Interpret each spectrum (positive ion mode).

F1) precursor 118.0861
55.0546:10[C4H7+ loss of CH5NO2] 72.0809:100[C4H10N+ loss of CH2O2] 118.0862:3[precursor]
Which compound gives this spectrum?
The ion is C5H12NO2+. Confidence 1.00. RT = 7.3 min Energy setting: 40.

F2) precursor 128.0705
51.9810:4 70.0652:20[C4H8N+ loss of C2H2O2] 84.0444:100[C4H6NO+ loss of C2H4O] 84.0810:41[C5H10N+ loss of CO2] 84.0854:7 88.1120:14 89.0598:5[C4H9O2+ loss of C2HN] 112.0756:5
Identity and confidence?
The ion is C6H10NO2+. Confidence 0.99. RT = 7.4 min Energy setting: 40.

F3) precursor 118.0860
55.0546:8[C4H7+ loss of CH5NO2] 72.0809:100[C4H10N+ loss of CH2O2] 118.0865:4[precursor]
Annotation?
The ion is C5H12NO2+. Likely class: Carboxylic acids and derivatives. Confidence 1.00. RT = 7.5 min Energy setting: 40.

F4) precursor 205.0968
118.0651:13[C8H8N+ (piece *c1c[nH]c2ccccc12)] 130.0649:2[C9H8N+ indolylmethyl (quinolinium)] 132.0807:5[C9H10N+ (piece *Cc1c[nH]c2ccccc12)] 144.0809:21[C10H10N+ loss of CH3NO2] 146.0601:100[C9H8NO+ loss of C2H5NO] 159.0920:10[C10H11N2+ tryptophan immonium] 170.0604:6[C11H8NO+ loss of H2O + NH3] 188.0708:44[C11H10NO2+ loss of NH3]
Identity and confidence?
[M+H]+, C11H12N2O2, NC(Cc1c[nH]c2ccccc12)C(=O)O, Tryptophan [level 2] Isomers are not excluded. RT = 7.6 min Energy setting: 40.

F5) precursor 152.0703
50.9589:4 67.9277:6 82.9495:6 106.0654:22[C7H8N+ loss of CH2O2] 110.9158:6 124.0758:28[C7H10NO+ loss of CO] 134.0601:100[C8H8NO+ loss of H2O] 152.0706:57[precursor]
Identity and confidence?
The ion is C8H10NO2+. Confidence 1.00. RT = 7.6 min Energy setting: 40.

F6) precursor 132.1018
86.0965:100[C5H12N+ loss of CH2O2]
Annotation?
The ion is C6H14NO2+. Confidence 1.00. RT = 7.6 min Energy setting: 40.
Ranked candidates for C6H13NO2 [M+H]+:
  0.07 Isoleucine, CCC(C)C(N)C(=O)O
  0.06 Leucine, CC(C)CC(N)C(=O)O
  0.87 something else

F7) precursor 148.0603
56.0498:3[C3H6N+ loss of C2H4O4] 64.9275:7 84.0444:100[C4H6NO+ loss of CH2O2 + H2O] 85.0284:3[C4H5O2+ loss of CH5NO2] 87.0441:7 102.0549:27[C4H8NO2+ loss of CH2O2] 123.9643:13 124.9681:11 130.0498:17[C5H8NO3+ loss of H2O] 148.0609:4[precursor]
Best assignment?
[M+H]+ of glutamic acid (C5H9NO4); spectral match. C(CC(N)C(=O)O)C(=O)O Stereochemistry is not determined. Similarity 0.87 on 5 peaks. RT = 7.7 min Energy setting: 40.

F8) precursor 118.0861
55.0546:9[C4H7+ loss of CH5NO2] 72.0809:100[C4H10N+ loss of CH2O2] 118.0865:3[precursor]
What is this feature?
The ion is C5H12NO2+. Confidence 1.00. RT = 7.7 min Energy setting: 40.

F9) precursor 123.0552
80.0496:9[C5H6N+ loss of HNCO] 81.9537:3 94.0853:2 96.0442:3[C5H6NO+ loss of HCN] 123.0554:100[precursor]
What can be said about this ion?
Likely formula C6H6N2O ([M+H]+, ion C6H7N2O+). Confidence 0.92. RT = 7.7 min Energy setting: 40.
Ranked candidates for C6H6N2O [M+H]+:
  0.30 Nicotinamide, NC(=O)c1cccnc1
  0.30 Isonicotinamide, NC(=O)c1ccncc1
  0.40 something else

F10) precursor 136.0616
91.0540:1 119.0353:2[C5H3N4+ loss of NH3] 136.0619:100[precursor]
Best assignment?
The ion is C5H6N5+. Confidence 1.00. RT = 7.8 min Energy setting: 40.

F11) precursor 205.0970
118.0653:9[C8H8N+ loss of C3H5NO2] 144.0809:24[C10H10N+ loss of CH3NO2] 146.0601:100[C9H8NO+ loss of C2H5NO] 159.0924:9[C10H11N2+ loss of CH2O2] 188.0705:47[C11H10NO2+ loss of NH3]
What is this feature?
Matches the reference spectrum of Tryptophan. Formula C11H12N2O2, ion [M+H]+, structure NC(Cc1c[nH]c2ccccc12)C(=O)O. Alternative with the same formula: O=C(O)CNCc1c[nH]c2ccccc12. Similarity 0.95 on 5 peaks. RT = 7.8 min Energy setting: 40.

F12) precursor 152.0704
73.0227:8 106.0656:11[C7H8N+ loss of CH2O2] 124.0757:64[C7H10NO+ loss of CO] 134.0601:100[C8H8NO+ loss of H2O] 152.0707:90[precursor]
Which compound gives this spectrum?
The ion is C8H10NO2+. Confidence 1.00. RT = 7.8 min Energy setting: 40.
Ranked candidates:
  0.30 pyridoxine, Cc1ncc(CO)c(CO)c1O as [M+H-H2O]+
  0.06 4,5,6,7-tetrahydroisoindole-1,3-dione, O=C1NC(=O)C2=C1CCCC2 as [M+H]+
  0.64 something else

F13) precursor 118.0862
56.0498:56[C3H6N+ loss of C2H6O2] 74.0601:100[C3H8NO+ loss of C2H4O] 93.0699:53 102.0549:33[C4H8NO2+ loss of CH4] 103.0542:79
Annotation?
The ion is C5H12NO2+. Confidence 0.99. RT = 7.8 min Energy setting: 40.

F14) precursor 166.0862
103.0541:4[C8H7+ loss of CH5NO2] 120.0808:100[C8H10N+ loss of CH2O2] 166.0864:3[precursor]
Best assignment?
Putatively Phenylalanine (C9H11NO2, [M+H]+): NC(Cc1ccccc1)C(=O)O. RT = 7.8 min Energy setting: 40.

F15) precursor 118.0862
55.0546:9[C4H7+ loss of CH5NO2] 72.0808:100[C4H10N+ loss of CH2O2] 118.0863:4[precursor]
Identity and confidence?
The ion is C5H12NO2+. Confidence 1.00. RT = 7.9 min Energy setting: 40.

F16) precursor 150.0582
56.0499:100[C3H6N+ loss of C2H6O2S] 61.0109:49[C2H5S+ loss of C3H7NO2] 74.0233:6[C2H4NO2+ loss of C3H8S] 74.0601:10[C3H8NO+ loss of C2H4OS] 84.0442:7[C4H6NO+ loss of CH6OS] 87.0263:14[C4H7S+ loss of CH5NO2] 88.9062:5 102.0549:29[C4H8NO2+ loss of CH4S] 104.0529:93[C4H10NS+ loss of CH2O2] 119.9203:6 133.0317:53[C5H9O2S+ loss of NH3]
Best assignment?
Neutral formula C5H11NO2S ([M+H]+); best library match Methionine, SMILES CSCCC(N)C(=O)O. Isomers are not excluded. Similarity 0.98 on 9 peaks. RT = 7.9 min Energy setting: 40.

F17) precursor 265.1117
81.0447:8[C4H5N2+] 122.0713:100[C6H8N3+] 144.0479:29[C6H10NOS+]
Annotation?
The ion is C12H17N4OS+. Likely class: Diazines. Confidence 1.00. RT = 7.9 min Energy setting: 40.

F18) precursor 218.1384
57.0702:7[C4H9+] 72.0444:18[C3H6NO+] 85.0648:16[C5H9O+] 90.0550:100[C3H8NO2+] 98.0239:17[C4H4NO2+] 103.0752:11[C5H11O2+] 116.0343:12[C4H6NO3+] 124.0759:17[C7H10NO+ loss of C3H10O3] 137.9226:10 142.0862:14[C7H12NO2+ loss of C3H8O2] 155.9335:16 174.1123:6[C8H16NO3+ loss of C2H4O] 184.0972:13[C9H14NO3+ loss of CH6O] 202.1082:15[C9H16NO4+ loss of CH4]
Which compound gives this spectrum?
The ion is C10H20NO4+. Confidence 1.00. RT = 8.1 min Energy setting: 40.

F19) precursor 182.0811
87.0441:43[C4H7O2+ loss of C5H5NO] 89.0599:34[C4H9O2+ loss of C5H3NO] 98.9753:55 99.9790:28 103.0390:89[C4H7O3+ loss of C5H5N] 116.9861:36 117.9901:48 119.0490:31[C8H7O+ loss of CH5NO2] 119.0703:36 123.0439:49[C7H7O2+ loss of C2H5NO] 136.0013:28 136.0758:100[C8H10NO+ loss of CH2O2] 154.0862:23[C8H12NO2+ loss of CO] 182.0808:32[precursor]
Annotation?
The ion is C9H12NO3+. Confidence 1.00. RT = 8.2 min Energy setting: 40.
Ranked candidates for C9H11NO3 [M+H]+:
  0.26 Tyrosine, NC(Cc1ccc(O)cc1)C(=O)O
  0.04 o-Tyrosine, NC(Cc1ccccc1O)C(=O)O
  0.70 something else

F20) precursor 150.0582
56.0499:100[C3H6N+ loss of C2H6O2S] 60.0602:3 61.0109:48[C2H5S+ loss of C3H7NO2] 74.0236:7[C2H4NO2+ loss of C3H8S] 74.0600:6[C3H8NO+ loss of C2H4OS] 84.0445:4[C4H6NO+ loss of CH6OS] 87.0263:15[C4H7S+ loss of CH5NO2] 102.0551:25[C4H8NO2+ loss of CH4S] 104.0529:83[C4H10NS+ loss of CH2O2] 133.0318:43[C5H9O2S+ loss of NH3] 150.0576:5[precursor]
Identity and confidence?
[M+H]+ of Methionine (C5H11NO2S); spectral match. CSCCC(N)C(=O)O. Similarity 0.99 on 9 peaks. RT = 8.3 min Energy setting: 40.

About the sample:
Source: Mus musculus
MS platform: Thermo Q Exactive Plus Orbitrap
Sample: treatment: untreated; material: bone marrow-derived macrophages; genotype: wild type; chromatography: HILIC; XBridge Amide (100 x 4.6mm, 3.5um)
Study: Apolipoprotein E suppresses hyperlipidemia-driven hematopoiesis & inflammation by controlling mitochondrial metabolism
